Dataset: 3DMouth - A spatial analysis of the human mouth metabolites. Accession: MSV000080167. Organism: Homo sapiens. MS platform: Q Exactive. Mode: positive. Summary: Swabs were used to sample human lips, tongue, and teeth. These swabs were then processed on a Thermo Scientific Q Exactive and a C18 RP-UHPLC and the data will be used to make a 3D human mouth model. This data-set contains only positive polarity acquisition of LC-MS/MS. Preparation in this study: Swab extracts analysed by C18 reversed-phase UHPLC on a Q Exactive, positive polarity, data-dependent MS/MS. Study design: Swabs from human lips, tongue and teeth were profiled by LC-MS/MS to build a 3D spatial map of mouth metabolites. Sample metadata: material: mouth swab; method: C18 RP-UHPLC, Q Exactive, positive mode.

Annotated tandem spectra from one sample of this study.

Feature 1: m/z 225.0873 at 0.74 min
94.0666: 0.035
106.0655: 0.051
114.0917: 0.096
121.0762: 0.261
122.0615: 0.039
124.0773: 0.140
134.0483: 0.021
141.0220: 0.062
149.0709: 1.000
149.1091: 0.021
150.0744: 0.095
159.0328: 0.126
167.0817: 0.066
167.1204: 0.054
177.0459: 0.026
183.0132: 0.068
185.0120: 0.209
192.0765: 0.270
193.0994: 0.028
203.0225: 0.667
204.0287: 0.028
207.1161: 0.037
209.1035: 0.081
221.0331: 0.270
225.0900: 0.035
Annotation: C10H13N2O4+; most likely C10H12N2O4 as [M+H]+. No structure assigned.
Peaks: 225.0900: C10H13N2O4+ (precursor) | 167.0817: C8H11N2O2+ loss of C2H2O2 | 149.0709: C8H9N2O+ loss of C2H4O3 | 124.0773: C7H10NO+ | 121.0762: C7H9N2+ | 106.0655: C7H8N+

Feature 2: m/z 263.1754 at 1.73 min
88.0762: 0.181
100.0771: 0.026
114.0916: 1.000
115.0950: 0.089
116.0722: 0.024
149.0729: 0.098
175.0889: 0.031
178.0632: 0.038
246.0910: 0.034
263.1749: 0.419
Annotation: C15H23N2O2+; most likely C15H22N2O2 as [M+H]+. No structure assigned.
Peaks: 263.1749: C15H23N2O2+ (precursor) | 114.0916: C6H12NO+ | 88.0762: C4H10NO+
Structure candidates for C15H22N2O2 [M+H]+, most likely first: N-(2,6-dimethylphenyl)-2-morpholin-4-ylpropanamide, Cc1cccc(C)c1NC(=O)C(C)N1CCOCC1, p=13% | other, p=87%

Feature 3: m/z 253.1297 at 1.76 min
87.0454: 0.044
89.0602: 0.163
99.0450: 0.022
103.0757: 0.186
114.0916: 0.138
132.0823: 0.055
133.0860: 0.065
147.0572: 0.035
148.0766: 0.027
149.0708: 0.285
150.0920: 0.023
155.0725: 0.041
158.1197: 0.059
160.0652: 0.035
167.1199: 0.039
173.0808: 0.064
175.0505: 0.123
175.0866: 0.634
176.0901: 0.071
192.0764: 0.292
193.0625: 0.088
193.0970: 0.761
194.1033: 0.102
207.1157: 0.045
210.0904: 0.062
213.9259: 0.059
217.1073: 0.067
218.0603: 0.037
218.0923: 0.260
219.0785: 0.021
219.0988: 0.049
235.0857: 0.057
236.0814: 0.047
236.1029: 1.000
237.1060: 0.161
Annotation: Formula C11H16N4O3 ([M+H]+), rings plus double bonds: 6. No structure assigned.
Peaks: 236.1029: C11H14N3O3+ loss of NH3 | 218.0923: C11H12N3O2+ loss of H2O + NH3 | 217.1073: C11H13N4O+ loss of 2 H2O | 193.0970: C10H13N2O2+ loss of CH4N2O | 193.0625: C9H9N2O3+ loss of C2H8N2 | 192.0764: C9H10N3O2+ loss of C2H7NO | 175.0866: C10H11N2O+ loss of CH6N2O2 | 175.0505: C9H7N2O2+ loss of C2H10N2O | 149.0708: C8H9N2O+ | 132.0823: C9H10N+ | 114.0916: C6H12NO+ | 103.0757: C5H11O2+ | 87.0454: C4H7O2+

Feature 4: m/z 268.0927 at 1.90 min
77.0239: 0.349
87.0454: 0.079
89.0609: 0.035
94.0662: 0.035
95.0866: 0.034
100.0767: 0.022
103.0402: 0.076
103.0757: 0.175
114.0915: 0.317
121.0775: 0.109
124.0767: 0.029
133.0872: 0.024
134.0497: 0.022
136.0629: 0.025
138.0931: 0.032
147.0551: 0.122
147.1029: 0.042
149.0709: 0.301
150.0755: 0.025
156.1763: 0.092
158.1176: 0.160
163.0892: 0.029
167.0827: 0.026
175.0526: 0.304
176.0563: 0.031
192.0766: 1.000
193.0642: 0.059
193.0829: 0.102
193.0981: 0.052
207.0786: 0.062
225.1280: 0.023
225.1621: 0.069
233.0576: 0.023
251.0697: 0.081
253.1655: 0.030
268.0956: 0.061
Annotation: C11H14N3O5+; most likely C11H13N3O5 as [M+H]+. No structure assigned. Class: Benzene and substituted derivatives.
Peaks: 268.0956: C11H14N3O5+ (precursor) | 207.0786: C10H11N2O3+ loss of CH3NO2 | 193.0981: C10H13N2O2+ loss of CHNO3 | 192.0766: C9H10N3O2+ loss of C2H4O3 | 149.0709: C8H9N2O+ | 147.0551: C8H7N2O+ | 121.0775: C7H9N2+ | 103.0757: C5H11O2+ | 103.0402: C4H7O3+ | 87.0454: C4H7O2+ | 77.0239: C2H5O3+

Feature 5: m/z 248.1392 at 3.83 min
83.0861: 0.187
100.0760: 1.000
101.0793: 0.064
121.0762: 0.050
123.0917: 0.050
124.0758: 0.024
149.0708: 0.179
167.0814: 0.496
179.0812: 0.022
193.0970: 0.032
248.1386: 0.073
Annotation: Ion formula probably C13H18N3O2+.
Peaks: 248.1386: C13H18N3O2+ (precursor) | 167.0814: C8H11N2O2+ loss of C5H7N | 149.0708: C8H9N2O+ loss of C5H9NO | 123.0917: C7H11N2+ | 121.0762: C7H9N2+ | 100.0760: C5H10NO+ | 83.0861: C6H11+

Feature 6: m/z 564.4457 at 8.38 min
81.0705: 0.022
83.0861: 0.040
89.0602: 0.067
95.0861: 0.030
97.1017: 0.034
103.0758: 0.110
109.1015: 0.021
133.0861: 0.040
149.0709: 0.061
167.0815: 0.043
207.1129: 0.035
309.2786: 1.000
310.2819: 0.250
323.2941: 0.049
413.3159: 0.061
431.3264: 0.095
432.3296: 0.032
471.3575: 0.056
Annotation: C30H62NO8+; most likely C30H58O8 as [M+NH4]+. No structure assigned.
Peaks: 309.2786: C20H37O2+ | 103.0758: C5H11O2+ | 83.0861: C6H11+
Structure candidates for C30H58O8 [M+NH4]+, most likely first: CCCCCCCCC=CCCCCCCCC(=O)OCCOCCOCCOCCOCCOCCO, p=27% | other, p=73%
